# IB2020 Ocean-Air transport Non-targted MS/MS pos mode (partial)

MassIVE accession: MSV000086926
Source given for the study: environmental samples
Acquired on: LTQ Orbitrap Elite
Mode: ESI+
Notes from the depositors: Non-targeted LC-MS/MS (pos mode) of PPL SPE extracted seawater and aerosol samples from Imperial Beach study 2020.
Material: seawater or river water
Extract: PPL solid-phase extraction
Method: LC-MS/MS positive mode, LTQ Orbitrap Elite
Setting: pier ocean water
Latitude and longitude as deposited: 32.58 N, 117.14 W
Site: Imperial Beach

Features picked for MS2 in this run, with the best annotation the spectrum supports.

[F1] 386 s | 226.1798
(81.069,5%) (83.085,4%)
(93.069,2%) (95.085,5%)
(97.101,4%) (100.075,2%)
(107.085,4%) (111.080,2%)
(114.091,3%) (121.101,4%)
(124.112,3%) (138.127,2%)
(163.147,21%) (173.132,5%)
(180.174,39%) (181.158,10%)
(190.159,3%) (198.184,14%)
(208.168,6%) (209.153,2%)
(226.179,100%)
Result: Ion formula C13H24NO2+; adduct and structure open. Confidence 1.00.
Annotated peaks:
  226.179 = precursor
  209.153 = C13H21O2+ (NH3 lost)
  208.168 = C13H22NO+ (H2O lost)
  198.184 = C12H24NO+ (CO lost)
  190.159 = C13H20N+ (2 H2O lost)
  181.158 = C12H21O+ (CH3NO lost)
  180.174 = C12H22N+ (CH2O2 lost)
  173.132 = C13H17+ (2 H2O + NH3 lost)
  163.147 = C12H19+ (CH5NO2 lost)
  138.127 = C9H16N+ (C4H8O2 lost)
  124.112 = C8H14N+
  121.101 = C9H13+
  114.091 = C6H12NO+
  111.080 = C7H11O+
  107.085 = C8H11+
  100.075 = C5H10NO+
  97.101 = C7H13+
  95.085 = C7H11+
  93.069 = C7H9+
  83.085 = C6H11+
  81.069 = C6H9+

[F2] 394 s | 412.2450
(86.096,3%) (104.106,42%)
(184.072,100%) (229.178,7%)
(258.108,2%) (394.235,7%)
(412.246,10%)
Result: lysophosphatidylcholine; LPC 10:0; C18H38NO7P; [M+H]+.
Annotated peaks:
  412.246 = precursor
  394.235 = C18H37NO6P+ (H2O lost)
  229.178 = C13H25O3+
  184.072 = C5H15NO4P+
  104.106 = C5H14NO+

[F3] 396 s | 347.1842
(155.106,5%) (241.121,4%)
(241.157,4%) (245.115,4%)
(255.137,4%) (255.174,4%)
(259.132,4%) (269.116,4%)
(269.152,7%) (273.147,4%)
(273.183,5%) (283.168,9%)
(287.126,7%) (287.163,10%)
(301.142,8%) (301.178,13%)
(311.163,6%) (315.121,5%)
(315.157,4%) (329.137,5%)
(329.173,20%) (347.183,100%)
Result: Ion formula C20H27O5+; adduct and structure open. Confidence 0.99.
Annotated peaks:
  347.183 = precursor
  329.173 = C20H25O4+ (H2O lost)
  315.157 = C19H23O4+ (CH4O lost)
  311.163 = C20H23O3+ (2 H2O lost)
  301.178 = C19H25O3+ (CH2O2 lost)
  301.142 = C18H21O4+ (C2H6O lost)
  287.163 = C18H23O3+ (C2H4O2 lost)
  287.126 = C17H19O4+ (C3H8O lost)
  283.168 = C19H23O2+ (CH2O2 + H2O lost)
  273.183 = C18H25O2+ (C2H2O3 lost)
  273.147 = C17H21O3+ (C3H6O2 lost)
  269.152 = C18H21O2+ (C2H6O3 lost)
  269.116 = C17H17O3+ (C3H10O2 lost)
  259.132 = C16H19O3+ (C4H8O2 lost)
  255.174 = C18H23O+ (C2H4O4 lost)
  255.137 = C17H19O2+ (C3H8O3 lost)
  245.115 = C15H17O3+
  241.157 = C17H21O+
  241.121 = C16H17O2+
  155.106 = C9H15O2+

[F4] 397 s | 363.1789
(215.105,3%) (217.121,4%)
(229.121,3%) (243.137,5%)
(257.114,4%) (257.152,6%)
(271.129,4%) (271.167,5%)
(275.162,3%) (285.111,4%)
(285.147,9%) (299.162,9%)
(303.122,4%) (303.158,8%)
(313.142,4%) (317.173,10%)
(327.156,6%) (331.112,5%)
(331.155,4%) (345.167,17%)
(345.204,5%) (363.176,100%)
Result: Ion C20H27O6+, likely [M+H]+ of C20H26O6; structure open. Confidence 0.96.
Annotated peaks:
  363.176 = precursor
  345.167 = C20H25O5+ (H2O lost)
  327.156 = C20H23O4+ (2 H2O lost)
  317.173 = C19H25O4+ (CH2O2 lost)
  313.142 = C19H21O4+ (CH6O2 lost)
  303.158 = C18H23O4+ (C2H4O2 lost)
  303.122 = C17H19O5+ (C3H8O lost)
  299.162 = C19H23O3+ (CH2O2 + H2O lost)
  285.147 = C18H21O3+ (C2H6O3 lost)
  285.111 = C17H17O4+ (C3H10O2 lost)
  275.162 = C17H23O3+ (C3H4O3 lost)
  271.167 = C18H23O2+ (C2H4O4 lost)
  257.152 = C17H21O2+
  243.137 = C16H19O2+
  229.121 = C15H17O2+
  217.121 = C14H17O2+
  215.105 = C14H15O2+

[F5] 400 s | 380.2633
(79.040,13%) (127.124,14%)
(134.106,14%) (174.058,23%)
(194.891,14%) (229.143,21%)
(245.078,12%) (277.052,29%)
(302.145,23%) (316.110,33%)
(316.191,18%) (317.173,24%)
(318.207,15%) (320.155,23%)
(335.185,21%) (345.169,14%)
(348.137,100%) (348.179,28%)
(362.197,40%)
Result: Unassigned.

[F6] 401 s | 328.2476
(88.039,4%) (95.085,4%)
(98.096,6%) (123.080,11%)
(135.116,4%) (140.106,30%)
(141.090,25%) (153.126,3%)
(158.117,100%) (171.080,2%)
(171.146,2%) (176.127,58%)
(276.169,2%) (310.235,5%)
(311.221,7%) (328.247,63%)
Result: Level 3: C18H33NO4 | [M+H]+ | CC(C)CC1NC(=O)CCCCCCCC(C)OC(=O)CC1O or isomer.
Annotated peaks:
  328.247 = precursor
  310.235 = C18H32NO3+ (H2O lost)
  176.127 = C8H18NO3+
  158.117 = C8H16NO2+
  140.106 = C8H14NO+
  135.116 = C10H15+
  123.080 = C8H11O+

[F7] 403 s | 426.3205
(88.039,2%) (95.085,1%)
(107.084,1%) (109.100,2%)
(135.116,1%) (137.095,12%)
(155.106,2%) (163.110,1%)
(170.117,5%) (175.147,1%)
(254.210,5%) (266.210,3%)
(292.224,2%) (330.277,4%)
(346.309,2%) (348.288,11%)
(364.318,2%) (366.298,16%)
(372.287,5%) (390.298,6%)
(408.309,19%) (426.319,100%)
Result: Ion C24H44NO5+, likely [M+H]+ of C24H43NO5; structure open. Confidence 0.75.
Annotated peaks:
  426.319 = precursor
  408.309 = C24H42NO4+ (H2O lost)
  390.298 = C24H40NO3+ (2 H2O lost)
  372.287 = C24H38NO2+ (3 H2O lost)
  366.298 = C22H40NO3+ (C2H4O2 lost)
  364.318 = C23H42NO2+ (CH2O3 lost)
  348.288 = C22H38NO2+ (C2H6O3 lost)
  346.309 = C23H40NO+ (CH4O4 lost)
  330.277 = C22H36NO+ (C2H8O4 lost)
  292.224 = C18H30NO2+
  266.210 = C16H28NO2+
  254.210 = C15H28NO2+
  175.147 = C13H19+
  170.117 = C9H16NO2+
  163.110 = C11H15O+
  155.106 = C9H15O2+
  137.095 = C9H13O+
  135.116 = C10H15+
  109.100 = C8H13+
  95.085 = C7H11+
  88.039 = C3H6NO2+

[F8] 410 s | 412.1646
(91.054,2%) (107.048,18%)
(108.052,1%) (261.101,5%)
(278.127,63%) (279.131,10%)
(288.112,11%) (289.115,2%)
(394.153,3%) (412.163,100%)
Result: Coelenteramide, C25H21N3O3, [M+H]+, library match (level 2). SMILES O=C(Cc1ccc(O)cc1)Nc1ncc(-c2ccc(O)cc2)nc1Cc1ccccc1.
Annotated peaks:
  412.163 = precursor
  394.153 = C25H20N3O2+ (H2O lost)
  288.112 = C18H14N3O+
  278.127 = C17H16N3O+ (*Nc1ncc(-c2ccc(O)cc2)nc1Cc1ccccc1)
  261.101 = C17H13N2O+ (*c1ncc(-c2ccc(O)cc2)nc1Cc1ccccc1)
  107.048 = C7H7O+ hydroxybenzyl
  91.054 = C7H7+ benzyl/tropylium

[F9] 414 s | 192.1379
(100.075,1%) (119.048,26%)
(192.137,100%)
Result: Ion formula C12H18NO+; adduct and structure open. Confidence 1.00.
Annotated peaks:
  192.137 = precursor
  119.048 = C8H7O+ (C4H11N lost)
  100.075 = C5H10NO+ (C7H8 lost)

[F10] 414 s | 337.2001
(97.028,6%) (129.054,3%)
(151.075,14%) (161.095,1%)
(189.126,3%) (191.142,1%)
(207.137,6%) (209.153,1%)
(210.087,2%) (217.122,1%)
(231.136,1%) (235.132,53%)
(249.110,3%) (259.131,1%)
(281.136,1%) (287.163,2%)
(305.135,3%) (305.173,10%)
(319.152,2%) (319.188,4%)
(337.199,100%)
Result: Ion formula C19H29O5+; adduct and structure open. Confidence 1.00.
Annotated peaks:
  337.199 = precursor
  319.188 = C19H27O4+ (H2O lost)
  305.173 = C18H25O4+ (CH4O lost)
  287.163 = C18H23O3+ (CH6O2 lost)
  249.110 = C14H17O4+ (C5H12O lost)
  235.132 = C14H19O3+
  207.137 = C13H19O2+
  189.126 = C13H17O+
  151.075 = C9H11O2+
  129.054 = C6H9O3+
  97.028 = C5H5O2+

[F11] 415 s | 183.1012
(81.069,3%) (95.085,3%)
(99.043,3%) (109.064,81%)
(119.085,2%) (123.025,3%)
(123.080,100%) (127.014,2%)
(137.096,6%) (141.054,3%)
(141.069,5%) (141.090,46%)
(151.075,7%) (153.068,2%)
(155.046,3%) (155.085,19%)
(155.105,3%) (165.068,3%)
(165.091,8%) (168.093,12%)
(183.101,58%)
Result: Ion formula C10H15O3+; adduct and structure open. Confidence 1.00.
Annotated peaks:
  183.101 = precursor
  165.091 = C10H13O2+ (H2O lost)
  151.075 = C9H11O2+ (CH4O lost)
  141.090 = C8H13O2+ (C2H2O lost)
  137.096 = C9H13O+ (CH2O2 lost)
  123.080 = C8H11O+ (C2H4O2 lost)
  109.064 = C7H9O+ (C3H6O2 lost)

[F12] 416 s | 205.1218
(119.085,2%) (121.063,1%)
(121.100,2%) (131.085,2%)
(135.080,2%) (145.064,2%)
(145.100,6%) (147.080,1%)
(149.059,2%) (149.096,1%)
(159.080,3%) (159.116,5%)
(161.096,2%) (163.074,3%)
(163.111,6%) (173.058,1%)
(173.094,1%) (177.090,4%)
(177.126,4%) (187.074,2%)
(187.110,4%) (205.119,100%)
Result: No confident match or formula.

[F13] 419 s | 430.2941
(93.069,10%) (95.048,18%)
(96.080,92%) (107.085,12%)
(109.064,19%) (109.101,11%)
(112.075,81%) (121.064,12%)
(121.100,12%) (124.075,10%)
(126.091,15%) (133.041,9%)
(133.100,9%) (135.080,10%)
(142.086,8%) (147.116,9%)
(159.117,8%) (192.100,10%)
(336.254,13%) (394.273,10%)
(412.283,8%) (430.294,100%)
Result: Ion formula C26H40NO4+; adduct and structure open. Confidence 1.00.
Annotated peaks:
  430.294 = precursor
  412.283 = C26H38NO3+ (H2O lost)
  394.273 = C26H36NO2+ (2 H2O lost)
  192.100 = C11H14NO2+
  159.117 = C12H15+
  147.116 = C11H15+
  142.086 = C7H12NO2+
  135.080 = C9H11O+
  133.100 = C10H13+
  126.091 = C7H12NO+
  124.075 = C7H10NO+
  121.100 = C9H13+
  121.064 = C8H9O+
  112.075 = C6H10NO+
  109.101 = C8H13+
  109.064 = C7H9O+
  107.085 = C8H11+
  96.080 = C6H10N+
  95.048 = C6H7O+
  93.069 = C7H9+

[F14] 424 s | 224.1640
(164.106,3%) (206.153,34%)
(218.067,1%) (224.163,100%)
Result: Ion formula C13H22NO2+; adduct and structure open. Confidence 1.00.
Annotated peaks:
  224.163 = precursor
  206.153 = C13H20NO+ (H2O lost)
  164.106 = C10H14NO+ (C3H8O lost)

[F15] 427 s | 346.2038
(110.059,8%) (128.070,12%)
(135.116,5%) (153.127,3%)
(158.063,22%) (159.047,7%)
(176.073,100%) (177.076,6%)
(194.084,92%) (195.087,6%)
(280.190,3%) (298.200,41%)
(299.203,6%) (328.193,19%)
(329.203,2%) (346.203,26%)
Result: Best ion formula, uncertain: C17H32NO4S+. Confidence 0.87.
Annotated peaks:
  346.203 = precursor
  328.193 = C17H30NO3S+ (H2O lost)
  298.200 = C16H28NO4+ (CH4S lost)
  194.084 = C7H16NO3S+
  176.073 = C7H14NO2S+
  159.047 = C7H11O2S+
  158.063 = C7H12NOS+
  135.116 = C10H15+
  128.070 = C6H10NO2+
  110.059 = C6H8NO+

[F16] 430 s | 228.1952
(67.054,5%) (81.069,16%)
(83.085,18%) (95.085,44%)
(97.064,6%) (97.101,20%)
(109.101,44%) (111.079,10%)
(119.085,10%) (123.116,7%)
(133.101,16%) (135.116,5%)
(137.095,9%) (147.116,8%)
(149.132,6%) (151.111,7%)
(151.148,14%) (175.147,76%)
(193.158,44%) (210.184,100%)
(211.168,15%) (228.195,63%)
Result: Ion formula C13H26NO2+; adduct and structure open. Class: Fatty Acyls. Confidence 1.00.
Annotated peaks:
  228.195 = precursor
  211.168 = C13H23O2+ (NH3 lost)
  210.184 = C13H24NO+ (H2O lost)
  193.158 = C13H21O+ (H2O + NH3 lost)
  175.147 = C13H19+ (2 H2O + NH3 lost)
  151.148 = C11H19+ (C2H7NO2 lost)
  151.111 = C10H15O+ (C3H11NO lost)
  149.132 = C11H17+ (C2H9NO2 lost)
  147.116 = C11H15+ (C2H11NO2 lost)
  135.116 = C10H15+ (C3H11NO2 lost)
  133.101 = C10H13+ (C3H13NO2 lost)
  123.116 = C9H15+
  119.085 = C9H11+
  111.079 = C7H11O+
  109.101 = C8H13+
  97.101 = C7H13+
  97.064 = C6H9O+
  95.085 = C7H11+
  83.085 = C6H11+
  81.069 = C6H9+
  67.054 = C5H7+

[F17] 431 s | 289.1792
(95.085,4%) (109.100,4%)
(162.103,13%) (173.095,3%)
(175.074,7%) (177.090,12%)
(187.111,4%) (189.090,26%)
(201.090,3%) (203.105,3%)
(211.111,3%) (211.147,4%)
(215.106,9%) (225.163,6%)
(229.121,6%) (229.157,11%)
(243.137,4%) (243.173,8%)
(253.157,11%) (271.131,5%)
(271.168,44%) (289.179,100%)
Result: Ion formula C18H25O3+; adduct and structure open. Confidence 0.99.
Annotated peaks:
  289.179 = precursor
  271.168 = C18H23O2+ (H2O lost)
  253.157 = C18H21O+ (2 H2O lost)
  243.173 = C17H23O+ (CH2O2 lost)
  243.137 = C16H19O2+ (C2H6O lost)
  229.157 = C16H21O+ (C2H4O2 lost)
  229.121 = C15H17O2+ (C3H8O lost)
  225.163 = C17H21+ (CH2O2 + H2O lost)
  215.106 = C14H15O2+ (C4H10O lost)
  211.147 = C16H19+ (C2H6O3 lost)
  211.111 = C15H15O+ (C3H10O2 lost)
  203.105 = C13H15O2+ (C5H10O lost)
  201.090 = C13H13O2+ (C5H12O lost)
  189.090 = C12H13O2+
  187.111 = C13H15O+
  177.090 = C11H13O2+
  175.074 = C11H11O2+
  173.095 = C12H13O+
  162.103 = C11H14O+•
  109.100 = C8H13+
  95.085 = C7H11+

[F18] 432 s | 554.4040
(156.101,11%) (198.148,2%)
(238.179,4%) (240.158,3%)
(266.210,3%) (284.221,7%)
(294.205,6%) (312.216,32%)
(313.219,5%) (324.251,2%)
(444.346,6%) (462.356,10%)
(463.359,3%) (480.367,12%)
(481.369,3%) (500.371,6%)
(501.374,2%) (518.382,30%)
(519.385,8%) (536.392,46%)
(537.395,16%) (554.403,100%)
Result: Ion C31H56NO7+, likely [M+H]+ of C31H55NO7; structure open. Confidence 0.75.
Annotated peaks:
  554.403 = precursor
  536.392 = C31H54NO6+ (H2O lost)
  518.382 = C31H52NO5+ (2 H2O lost)
  500.371 = C31H50NO4+ (3 H2O lost)
  480.367 = C28H50NO5+ (C3H6O2 lost)
  462.356 = C28H48NO4+ (C3H8O3 lost)
  444.346 = C28H46NO3+
  324.251 = C19H34NO3+
  312.216 = C17H30NO4+
  294.205 = C17H28NO3+
  284.221 = C16H30NO3+
  266.210 = C16H28NO2+
  240.158 = C13H22NO3+
  238.179 = C14H24NO2+
  156.101 = C8H14NO2+

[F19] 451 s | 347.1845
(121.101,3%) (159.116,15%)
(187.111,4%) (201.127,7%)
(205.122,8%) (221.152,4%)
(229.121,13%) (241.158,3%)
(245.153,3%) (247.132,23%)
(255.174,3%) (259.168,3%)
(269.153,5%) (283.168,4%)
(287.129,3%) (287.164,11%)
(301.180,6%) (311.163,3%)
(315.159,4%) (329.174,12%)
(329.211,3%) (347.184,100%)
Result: Ion formula C20H27O5+; adduct and structure open. Confidence 0.99.
Annotated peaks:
  347.184 = precursor
  329.174 = C20H25O4+ (H2O lost)
  311.163 = C20H23O3+ (2 H2O lost)
  283.168 = C19H23O2+ (CH2O2 + H2O lost)
  259.168 = C17H23O2+ (C3H4O3 lost)
  255.174 = C18H23O+ (C2H4O4 lost)
  247.132 = C15H19O3+
  245.153 = C16H21O2+
  241.158 = C17H21O+
  229.121 = C15H17O2+
  221.152 = C14H21O2+
  205.122 = C13H17O2+
  201.127 = C14H17O+
  187.111 = C13H15O+
  159.116 = C12H15+
  121.101 = C9H13+

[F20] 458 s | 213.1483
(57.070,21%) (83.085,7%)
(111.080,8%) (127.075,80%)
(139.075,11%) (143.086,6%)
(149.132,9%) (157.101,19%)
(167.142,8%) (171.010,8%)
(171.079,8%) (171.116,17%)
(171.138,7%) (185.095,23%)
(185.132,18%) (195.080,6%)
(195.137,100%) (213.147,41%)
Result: Ion formula C12H21O3+; adduct and structure open. Confidence 1.00.
Annotated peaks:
  213.147 = precursor
  195.137 = C12H19O2+ (H2O lost)
  171.138 = C10H19O2+ (C2H2O lost)
  167.142 = C11H19O+ (CH2O2 lost)
  149.132 = C11H17+ (CH2O2 + H2O lost)
  143.086 = C11H11+ (CH10O3 lost)
  139.075 = C8H11O2+ (C4H10O lost)
  127.075 = C7H11O2+ (C5H10O lost)
  111.080 = C7H11O+
  83.085 = C6H11+
  57.070 = C4H9+

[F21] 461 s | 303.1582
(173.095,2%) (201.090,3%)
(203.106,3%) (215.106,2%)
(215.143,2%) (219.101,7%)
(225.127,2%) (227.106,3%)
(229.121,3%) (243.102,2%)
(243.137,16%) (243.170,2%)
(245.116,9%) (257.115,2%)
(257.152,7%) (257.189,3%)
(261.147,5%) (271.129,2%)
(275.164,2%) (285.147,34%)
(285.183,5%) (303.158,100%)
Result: Ion formula C18H23O4+; adduct and structure open. Confidence 1.00.
Annotated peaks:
  303.158 = precursor
  285.147 = C18H21O3+ (H2O lost)
  261.147 = C16H21O3+ (C2H2O lost)
  257.152 = C17H21O2+ (CH2O2 lost)
  257.115 = C16H17O3+ (C2H6O lost)
  245.116 = C15H17O3+ (C3H6O lost)
  243.137 = C16H19O2+ (C2H4O2 lost)
  229.121 = C15H17O2+ (C3H6O2 lost)
  227.106 = C15H15O2+ (C3H8O2 lost)
  225.127 = C16H17O+ (C2H6O3 lost)
  219.101 = C13H15O3+ (C5H8O lost)
  215.143 = C15H19O+ (C3H4O3 lost)
  215.106 = C14H15O2+ (C4H8O2 lost)
  203.106 = C13H15O2+
  201.090 = C13H13O2+
  173.095 = C12H13O+

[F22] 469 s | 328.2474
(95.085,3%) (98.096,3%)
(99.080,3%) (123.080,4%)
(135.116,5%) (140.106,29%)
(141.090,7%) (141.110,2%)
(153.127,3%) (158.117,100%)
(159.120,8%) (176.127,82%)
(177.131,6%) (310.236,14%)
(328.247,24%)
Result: C18H33NO4, [M+H]+, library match (level 2). SMILES CC(C)CC1NC(=O)CCCCCCCC(C)OC(=O)CC1O.
Annotated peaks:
  328.247 = precursor
  310.236 = C18H32NO3+ (H2O lost)
  176.127 = C8H18NO3+
  158.117 = C8H16NO2+
  140.106 = C8H14NO+
  135.116 = C10H15+
  123.080 = C8H11O+

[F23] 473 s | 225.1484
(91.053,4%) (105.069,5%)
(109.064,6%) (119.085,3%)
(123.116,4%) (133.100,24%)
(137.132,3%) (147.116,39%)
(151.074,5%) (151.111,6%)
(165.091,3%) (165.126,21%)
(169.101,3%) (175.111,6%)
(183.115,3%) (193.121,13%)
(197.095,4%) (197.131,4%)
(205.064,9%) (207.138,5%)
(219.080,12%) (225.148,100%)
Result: Ion C13H21O3+, likely [M+H]+ of C13H20O3; structure open. Confidence 0.96.
Structure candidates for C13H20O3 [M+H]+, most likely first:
  0.21 Methyl jasmonate, CCC=CCC1C(=O)CCC1CC(=O)OC
  0.79 other
Annotated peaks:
  225.148 = precursor
  193.121 = C12H17O2+ (CH4O lost)
  175.111 = C12H15O+ (CH6O2 lost)
  165.126 = C11H17O+ (C2H4O2 lost)
  165.091 = C10H13O2+ (C3H8O lost)
  151.111 = C10H15O+ (C3H6O2 lost)
  151.074 = C9H11O2+ (C4H10O lost)
  147.116 = C11H15+ (C2H6O3 lost)
  137.132 = C10H17+ (C3H4O3 lost)
  133.100 = C10H13+ (C3H8O3 lost)
  123.116 = C9H15+
  119.085 = C9H11+
  109.064 = C7H9O+
  105.069 = C8H9+
  91.053 = C7H7+

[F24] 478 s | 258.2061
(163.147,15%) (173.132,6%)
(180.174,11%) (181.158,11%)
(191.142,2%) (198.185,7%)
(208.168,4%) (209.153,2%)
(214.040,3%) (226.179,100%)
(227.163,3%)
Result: Ion C14H28NO3+, likely [M+H]+ of C14H27NO3; structure open. Confidence 0.98.
Structure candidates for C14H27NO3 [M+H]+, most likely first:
  0.08 COC(=O)CCCCCCCCCCCC(N)=O (in silico)
  0.03 14-amino-14-oxotetradecanoic acid, NC(=O)CCCCCCCCCCCCC(=O)O (in silico)
  0.89 other
Annotated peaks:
  226.179 = C13H24NO2+ (CH4O lost)
  198.185 = C12H24NO+ (C2H4O2 lost)
  181.158 = C12H21O+ (C2H7NO2 lost)
  180.174 = C12H22N+ (C2H6O3 lost)
  173.132 = C13H17+ (CH11NO3 lost)
  163.147 = C12H19+ (C2H9NO3 lost)

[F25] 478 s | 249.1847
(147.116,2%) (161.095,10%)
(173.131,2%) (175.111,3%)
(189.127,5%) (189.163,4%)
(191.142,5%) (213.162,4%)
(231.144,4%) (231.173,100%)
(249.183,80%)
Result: Ion C16H25O2+, likely [M+H]+ of C16H24O2; structure open. Confidence 0.98.
Structure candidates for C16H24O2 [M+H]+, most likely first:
  0.13 CC1=C2CC3CC(CO)C(C)C2(CC1=O)C3(C)C
  0.08 CCCC1CCC2=C(CCC3(C)C2=CCC3O)O1
  0.04 CC1(C)CCCC2(C)C1=CC(=O)C1(C)OCCC21
  0.75 other
Annotated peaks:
  249.183 = precursor
  231.173 = C16H23O+ (H2O lost)
  213.162 = C16H21+ (2 H2O lost)
  191.142 = C13H19O+ (C3H6O lost)
  189.127 = C13H17O+ (C3H8O lost)
  161.095 = C11H13O+ (C5H12O lost)
